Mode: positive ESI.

{"id": "F1", "precMz": 178.1225, "chargeState": "1+", "mz": [178.1225,119.0491,58.0655,91.0541,155.9749,88.0215,59.0734,118.0857,155.9329,120.0520,71.9552], "relInt": [999,469,138,105,36,33,10,10,9,8,7], "ion": ["precursor","C8H7O+ loss of C3H9N","C3H8N+","C7H7+ loss of C4H9NO","","","","","","",""]}
Ion formula C11H16NO+; adduct and structure open. Likely class: Benzene and substituted derivatives. (p = 1.00). RT = 8.1 min.
Candidates for C11H16NO [M]+, with the chance of each: (3-formylphenyl)methyl-trimethylazanium, C[N+](C)(C)Cc1cccc(C=O)c1 (34%); (2-formylphenyl)methyl-trimethylazanium, C[N+](C)(C)Cc1ccccc1C=O (27%); trimethyl(phenacyl)azanium, C[N+](C)(C)CC(=O)c1ccccc1 (16%); (4-formylphenyl)methyl-trimethylazanium, C[N+](C)(C)Cc1ccc(C=O)cc1 (4%); other (19%)

{"id": "F2", "precMz": 764.5189, "chargeState": "1+", "mz": [164.0083,120.9661,623.5006,95.0855,81.0700,184.0734,67.0544,601.5189,69.0701,109.1015,764.5182,145.9980,121.1012,721.4854,83.0858,97.1013,79.0545,135.1170,107.0857,93.0701,123.1170,365.1050], "relInt": [999,901,143,142,132,88,85,84,74,45,43,40,40,40,38,37,22,22,21,20,20,19], "ion": ["C2H8NNaO4P+","","C39H68NaO4+","C7H11+","C6H9+","","C5H7+","","C5H9+","C8H13+","precursor","","","","","","","","","","",""]}
Ion formula C41H76NNaO8P+; adduct and structure open. (p = 0.95). RT = 8.1 min

{"id": "F3", "precMz": 742.5378, "chargeState": "1+", "mz": [601.5188,81.0700,95.0855,67.0545,69.0701,109.1012,83.0856,121.1011,93.0698,97.1011,135.1167,602.5220,123.1168,55.0547,107.0854,79.0543,149.1324,111.1167,306.2782,265.2521,57.0704,133.1009], "relInt": [999,662,587,485,325,305,257,250,222,194,191,186,145,139,138,119,87,84,80,75,70,67], "ion": ["C39H69O4+","C6H9+","C7H11+","C5H7+","C5H9+","C8H13+","C6H11+","C9H13+","C7H9+","C7H13+","C10H15+","","C9H15+","C4H7+","C8H11+","C6H7+","C11H17+","C8H15+","C20H36NO+","C18H33O+","C4H9+","C10H13+"]}
Fragments are those of a phosphatidylethanolamine. Mass fits PE 36:3, C41H76NO8P, as [M+H]+. RT = 8.2 min

{"id": "F4", "precMz": 786.5029, "chargeState": "1+", "mz": [184.0734,167.9801,86.0964,124.9371,185.9900,124.9997,185.0768,461.2045,653.4004,109.1156,67.0411,314.9973,118.9169,92.9176,57.9284,110.8964], "relInt": [999,132,116,76,40,26,23,21,20,17,17,16,16,15,14,14], "ion": ["C5H15NO4P+","","C5H12N+","","","","","","","","","","","","",""]}
The ion is best explained as C45H73NO8P+. RT = 8.2 min

{"id": "F5", "precMz": 172.0966, "chargeState": "1+", "mz": [87.0441,172.0970,89.0709,72.0446,130.1590,130.0612,86.0601,88.0476,149.9406,131.0858], "relInt": [999,195,120,92,57,45,37,28,22,22], "ion": ["C4H7O2+ loss of C4H7NO","precursor","","C3H6NO+","","","","","",""]}
Ion formula C8H14NO3+; adduct and structure open. (p = 0.91). RT = 8.2 min

{"id": "F6", "precMz": 527.3185, "chargeState": "1+", "mz": [527.3190,481.2762,453.2817,225.0375,153.0157,509.3085,89.0599,133.0857,481.2064,153.0521,482.2809,199.0580,184.8885,90.9768,251.8600,71.0857,57.0702], "relInt": [999,385,61,51,48,48,20,16,16,16,15,15,14,12,11,10,9], "ion": ["precursor","C24H42NaO8+ loss of C2H6O","C23H42NaO7+ loss of C3H6O2","C8H10NaO6+","C5H6NaO4+","C26H46NaO8+ loss of H2O","C4H9O2+","C6H13O3+","","C6H10NaO3+","","","","","","",""]}
Ion C26H48NaO9+, likely [M+Na]+ of C26H48O9; structure open. (p = 0.92). RT = 8.2 min

{"id": "F7", "precMz": 716.5223, "chargeState": "1+", "mz": [575.5030,95.0855,81.0699,184.0732,57.0703,67.0545,109.1012,71.0858,83.0856,576.5070,85.1012,69.0702,123.1171,97.1012,79.0543,107.0854,121.1012,93.0698,306.2786,137.1326,55.0546,147.1163], "relInt": [999,476,437,363,281,265,244,189,188,188,157,148,130,120,92,84,83,79,72,45,44,37], "ion": ["C37H67O4+","C7H11+","C6H9+","C5H15NO4P+","C4H9+","C5H7+","C8H13+","C5H11+","C6H11+","","C6H13+","C5H9+","C9H15+","C7H13+","C6H7+","C8H11+","C9H13+","C7H9+","C20H36NO+","C10H17+","C4H7+",""]}
Ion formula C39H75NO8P+; adduct and structure open. Likely class: Glycerophospholipids. (p = 1.00). RT = 8.3 min

{"id": "F8", "precMz": 178.1224, "chargeState": "1+", "mz": [178.1224,119.0491,58.0655,91.0540,88.0215,155.9330,155.9747,120.0524,168.0129,154.9364,160.9330,59.0733,86.9484,92.0568], "relInt": [999,472,164,93,47,14,13,10,8,8,7,7,7,6], "ion": ["precursor","C8H7O+ loss of C3H9N","C3H8N+","C7H7+ loss of C4H9NO","","","","","","","","","",""]}
Ion formula C11H16NO+; adduct and structure open. Likely class: Benzene and substituted derivatives. (p = 1.00). RT = 8.3 min.
Candidates for C11H16NO [M]+, with the chance of each: (3-formylphenyl)methyl-trimethylazanium, C[N+](C)(C)Cc1cccc(C=O)c1 (34%); (2-formylphenyl)methyl-trimethylazanium, C[N+](C)(C)Cc1ccccc1C=O (27%); trimethyl(phenacyl)azanium, C[N+](C)(C)CC(=O)c1ccccc1 (16%); (4-formylphenyl)methyl-trimethylazanium, C[N+](C)(C)Cc1ccc(C=O)cc1 (4%); other (19%)

{"id": "F9", "precMz": 742.5376, "chargeState": "1+", "mz": [601.5190,81.0700,95.0855,67.0545,69.0701,109.1011,83.0856,602.5227,93.0698,121.1011,135.1168,97.1011,55.0547,107.0855,123.1168,79.0543,265.2525,111.1166,133.1010,57.0703,149.1322,306.2780], "relInt": [999,695,679,472,351,322,293,237,235,233,197,185,160,159,145,133,82,81,80,78,76,72], "ion": ["C39H69O4+","C6H9+","C7H11+","C5H7+","C5H9+","C8H13+","C6H11+","","C7H9+","C9H13+","C10H15+","C7H13+","C4H7+","C8H11+","C9H15+","C6H7+","C18H33O+","C8H15+","C10H13+","C4H9+","C11H17+","C20H36NO+"]}
PE 36:3, C41H76NO8P, [M+H]+; phosphatidylethanolamine by its class-specific fragments. Only the total of carbons and double bonds is known. RT = 8.4 min

{"id": "F10", "precMz": 172.0967, "chargeState": "1+", "mz": [87.0441,172.0971,89.0709,72.0446,130.1589,130.0608,149.9404,83.0857,57.0703,86.0601,88.0472,112.0754,131.9293,109.1011,131.1628], "relInt": [999,227,166,97,83,66,43,30,28,26,16,14,13,12,11], "ion": ["C4H7O2+ loss of C4H7NO","precursor","","C3H6NO+","","","","","","","","","","",""]}
Ion formula C8H14NO3+; adduct and structure open. (p = 0.91). RT = 8.4 min

{"id": "F11", "precMz": 178.1225, "chargeState": "1+", "mz": [178.1225,119.0491,58.0655,91.0542,88.0215,155.9749,59.0734,120.0526,137.9224,86.9252,108.1398], "relInt": [999,409,171,108,30,15,8,8,7,6,6], "ion": ["precursor","C8H7O+ loss of C3H9N","C3H8N+","C7H7+ loss of C4H9NO","","","","","","",""]}
Ion formula C11H16NO+; adduct and structure open. Likely class: Benzene and substituted derivatives. (p = 1.00). RT = 8.5 min.
Candidates for C11H16NO [M]+, with the chance of each: (3-formylphenyl)methyl-trimethylazanium, C[N+](C)(C)Cc1cccc(C=O)c1 (34%); (2-formylphenyl)methyl-trimethylazanium, C[N+](C)(C)Cc1ccccc1C=O (27%); trimethyl(phenacyl)azanium, C[N+](C)(C)CC(=O)c1ccccc1 (16%); (4-formylphenyl)methyl-trimethylazanium, C[N+](C)(C)Cc1ccc(C=O)cc1 (4%); other (19%)

{"id": "F12", "precMz": 716.5225, "chargeState": "1+", "mz": [184.0732,575.5030,81.0700,95.0856,67.0545,57.0704,71.0857,109.1010,69.0701,83.0856,576.5060,85.1013,97.1011,147.1167,337.2703,86.0962,107.0854,161.1328,133.1009,123.1169,516.0290,447.3445], "relInt": [999,703,335,334,225,194,185,175,135,127,120,62,53,39,39,37,35,35,34,33,32,32], "ion": ["C5H15NO4P+","C37H67O4+","C6H9+","C7H11+","C5H7+","C4H9+","C5H11+","C8H13+","C5H9+","C6H11+","","C6H13+","C7H13+","","","","","","","","",""]}
Ion formula C39H75NO8P+; adduct and structure open. Likely class: Glycerophospholipids. (p = 1.00). RT = 8.5 min

{"id": "F13", "precMz": 764.5200, "chargeState": "1+", "mz": [164.0083,120.9660,95.0854,623.5022,81.0701,184.0733,67.0547,69.0701,365.1084,97.1012,55.0548,121.1010,107.0856,93.0696,339.2882,79.0545,109.1013,574.4801,510.4901,502.1058,316.2943,146.0460], "relInt": [999,937,198,198,174,159,107,61,56,43,42,42,39,39,38,35,34,30,29,28,28,27], "ion": ["C2H8NNaO4P+","","C7H11+","","C6H9+","","C5H7+","C5H9+","","C7H13+","C4H7+","C9H13+","","","","","","","","","",""]}
Ion formula C41H76NNaO8P+; adduct and structure open. Likely class: Glycerophospholipids. (p = 0.95). RT = 8.5 min

{"id": "F14", "precMz": 742.5380, "chargeState": "1+", "mz": [601.5189,95.0855,81.0700,67.0545,69.0701,83.0856,109.1012,121.1010,93.0699,97.1012,602.5230,55.0547,135.1167,107.0856,123.1168,79.0544,57.0704,306.2779,133.1011,149.1326,111.1168,163.1484], "relInt": [999,650,630,464,316,307,263,220,217,185,179,166,159,153,150,125,92,84,73,69,69,67], "ion": ["C39H69O4+","C7H11+","C6H9+","C5H7+","C5H9+","C6H11+","C8H13+","C9H13+","C7H9+","C7H13+","","C4H7+","C10H15+","C8H11+","C9H15+","C6H7+","C4H9+","C20H36NO+","C10H13+","C11H17+","C8H15+","C12H19+"]}
PE 36:3, C41H76NO8P, [M+H]+; phosphatidylethanolamine by its class-specific fragments. RT = 8.5 min

{"id": "F15", "precMz": 172.0967, "chargeState": "1+", "mz": [87.0441,57.0703,172.0970,89.0709,130.1590,72.0445,130.0611,59.9906,116.0529,86.0601,149.9402,109.1009,88.0473,83.0858,131.1621], "relInt": [999,219,213,145,120,92,74,66,64,35,34,29,26,21,13], "ion": ["C4H7O2+ loss of C4H7NO","C4H9+","precursor","","","C3H6NO+","","","","","","","","",""]}
Ion formula C8H14NO3+; adduct and structure open. (p = 0.97). RT = 8.6 min

{"id": "F16", "precMz": 240.0840, "chargeState": "1+", "mz": [172.0967,87.0441,158.0811,90.9765,89.0596,240.0842,97.0282,133.0855,123.0798,57.0704,158.9646,167.9361,86.0598,74.0975], "relInt": [999,744,243,190,157,65,64,53,43,41,38,34,29,28], "ion": ["C8H14NO3+ loss of CHNaO2","C4H7O2+","C7H12NO3+ loss of C2H3NaO2","","C4H9O2+","precursor","C5H5O2+","C6H13O3+","C8H11O+","C4H9+","","","",""]}
Ion formula C9H15NNaO5+; adduct and structure open. Another ion of the same compound would help confirm this. (p = 0.94). RT = 8.6 min

{"id": "F17", "precMz": 178.1224, "chargeState": "1+", "mz": [178.1225,119.0491,58.0656,91.0542,88.0215,155.9747,59.0733,102.9481,136.0869,120.0526,76.0570], "relInt": [999,419,194,135,36,34,15,8,7,7,6], "ion": ["precursor","C8H7O+ loss of C3H9N","C3H8N+","C7H7+ loss of C4H9NO","","","","","","",""]}
Ion formula C11H16NO+; adduct and structure open. Likely class: Benzene and substituted derivatives. (p = 1.00). RT = 8.6 min.
Candidates for C11H16NO [M]+, with the chance of each: (3-formylphenyl)methyl-trimethylazanium, C[N+](C)(C)Cc1cccc(C=O)c1 (34%); (2-formylphenyl)methyl-trimethylazanium, C[N+](C)(C)Cc1ccccc1C=O (27%); trimethyl(phenacyl)azanium, C[N+](C)(C)CC(=O)c1ccccc1 (16%); (4-formylphenyl)methyl-trimethylazanium, C[N+](C)(C)Cc1ccc(C=O)cc1 (4%); other (19%)

{"id": "F18", "precMz": 764.5203, "chargeState": "1+", "mz": [164.0082,120.9660,184.0729,81.0699,623.4992,95.0855,67.0546,109.1012,69.0701,624.5031,601.5277,83.0858,79.0543,131.0850,97.1012,623.6619,339.2893,121.1010,376.1585,55.0546], "relInt": [999,864,206,183,182,150,59,53,50,46,42,38,36,36,35,34,31,31,29,26], "ion": ["C2H8NNaO4P+","","","C6H9+","C39H68NaO4+","C7H11+","C5H7+","C8H13+","C5H9+","","","","","","","","","","",""]}
Ion formula C41H76NNaO8P+; adduct and structure open. Likely class: Glycerophospholipids. (p = 0.95). RT = 8.7 min

{"id": "F19", "precMz": 166.0973, "chargeState": "1+", "mz": [124.0869,166.0974,148.0870,107.0605,84.9598,125.0709,125.0821,87.0443,83.0604,149.0710,86.0600,125.0905,149.0904,59.0607,80.9478,102.9703,84.0446,120.0808,108.0636,142.9665], "relInt": [999,367,190,174,119,108,88,72,48,38,36,35,30,30,29,17,14,14,11,10], "ion": ["C6H10N3+ loss of C2H2O","precursor","C8H10N3+ loss of H2O","C6H7N2+ loss of C2H5NO","","C6H9N2O+ loss of C2H3N","","","C4H7N2+ loss of C4H5NO","","","","","","","","","","",""]}
Ion C8H12N3O+, likely [M+H]+ of C8H11N3O; structure open. (p = 0.86). RT = 8.7 min.
Candidates for C8H11N3O [M+H]+, with the chance of each: N-(2,5-dimethylpyrimidin-4-yl)acetamide, CC(=O)Nc1nc(C)ncc1C (in silico) (9%); CC(=O)Nc1cnc(C)nc1C (in silico) (4%); CC(=O)Nc1nc(C)cnc1C (in silico) (4%); other (83%)

{"id": "F20", "precMz": 742.5375, "chargeState": "1+", "mz": [601.5187,95.0854,81.0700,67.0545,109.1012,69.0701,83.0855,602.5228,93.0698,121.1011,97.1011,107.0856,135.1165,55.0547,79.0543,123.1168,57.0702,133.1006,306.2773,71.0856,111.1165,149.1321], "relInt": [999,664,626,428,307,282,261,237,230,219,206,166,154,148,148,144,118,91,91,71,70,70], "ion": ["C39H69O4+","C7H11+","C6H9+","C5H7+","C8H13+","C5H9+","C6H11+","","C7H9+","C9H13+","C7H13+","C8H11+","C10H15+","C4H7+","C6H7+","C9H15+","C4H9+","C10H13+","","C5H11+","C8H15+","C11H17+"]}
phosphatidylethanolamine; PE 36:3; C41H76NO8P; [M+H]+. RT = 8.7 min

{"id": "F21", "precMz": 172.0966, "chargeState": "1+", "mz": [87.0441,172.0971,89.0710,130.1589,72.0446,130.0610,57.0704,86.0601,88.0475,149.9400,83.0856,59.9907,131.1629,109.1013], "relInt": [999,238,149,137,106,85,74,38,34,23,14,13,12,11], "ion": ["C4H7O2+ loss of C4H7NO","precursor","","","C3H6NO+","","C4H9+","","","","","","",""]}
Ion formula C8H14NO3+; adduct and structure open. (p = 0.91). RT = 8.8 min

{"id": "F22", "precMz": 178.1225, "chargeState": "1+", "mz": [178.1225,119.0491,58.0656,91.0541,88.0214,155.9749,136.0867,59.0733,173.1293,159.1438], "relInt": [999,494,183,128,42,32,10,8,8,7], "ion": ["precursor","C8H7O+ loss of C3H9N","C3H8N+","C7H7+ loss of C4H9NO","","","","","",""]}
Ion formula C11H16NO+; adduct and structure open. Likely class: Benzene and substituted derivatives. (p = 1.00). RT = 8.8 min.
Candidates for C11H16NO [M]+, with the chance of each: (3-formylphenyl)methyl-trimethylazanium, C[N+](C)(C)Cc1cccc(C=O)c1 (34%); (2-formylphenyl)methyl-trimethylazanium, C[N+](C)(C)Cc1ccccc1C=O (27%); trimethyl(phenacyl)azanium, C[N+](C)(C)CC(=O)c1ccccc1 (16%); (4-formylphenyl)methyl-trimethylazanium, C[N+](C)(C)Cc1ccc(C=O)cc1 (4%); other (19%)

{"id": "F23", "precMz": 764.5196, "chargeState": "1+", "mz": [164.0081,120.9661,184.0729,95.0852,185.0774,617.2826,507.5471,398.9007,298.9301], "relInt": [999,780,417,79,73,60,52,49,47], "ion": ["C2H8NNaO4P+","","","C7H11+","","","","",""]}
[M+Na]+ of PE 36:3, C41H76NO8P. Another ion of the same compound would help confirm this. (p = 0.90). RT = 8.9 min

{"id": "F24", "precMz": 742.5377, "chargeState": "1+", "mz": [601.5190,95.0855,81.0700,67.0545,109.1014,93.0700,69.0700,602.5236,121.1011,83.0857,97.1012,135.1166,79.0544,107.0858,71.0859,57.0704,55.0547,123.1164,91.0539,600.5077,85.1012,339.2904], "relInt": [999,661,602,457,375,255,253,224,211,207,207,197,165,152,150,137,134,111,103,58,58,54], "ion": ["C39H69O4+","C7H11+","C6H9+","C5H7+","C8H13+","C7H9+","C5H9+","","C9H13+","C6H11+","C7H13+","C10H15+","C6H7+","C8H11+","C5H11+","C4H9+","C4H7+","C9H15+","C7H7+","","C6H13+","C21H39O3+"]}
[M+H]+ of PE 36:3, C41H76NO8P (rule-based lipid annotation). RT = 8.9 min

{"id": "F25", "precMz": 165.1134, "chargeState": "1+", "mz": [124.0869,148.0869,107.0604,165.1134,83.0607,87.0442,125.0708,86.0600,59.0607,80.9478,123.0916,125.0820,149.0707,84.0447,108.0635,66.0340], "relInt": [999,566,466,301,140,83,81,67,59,48,41,39,21,16,16,11], "ion": ["C6H10N3+ loss of C2H3N","C8H10N3+ loss of NH3","C6H7N2+ loss of C2H6N2","precursor","C4H7N2+ loss of C4H6N2","","","","C2H7N2+","","C7H11N2+ loss of CH2N2","","","","",""]}
Ion formula C8H13N4+; adduct and structure open. (p = 1.00). RT = 8.9 min

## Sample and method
Source given for the study: food metagenome
MS platform: maXis
Study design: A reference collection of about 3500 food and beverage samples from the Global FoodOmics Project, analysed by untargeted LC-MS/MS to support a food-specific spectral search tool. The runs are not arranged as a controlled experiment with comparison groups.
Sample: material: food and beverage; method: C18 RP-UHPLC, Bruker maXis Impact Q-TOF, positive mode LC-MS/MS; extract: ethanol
Dataset: Global Foodomics dataset 3500
Tags: food
Repository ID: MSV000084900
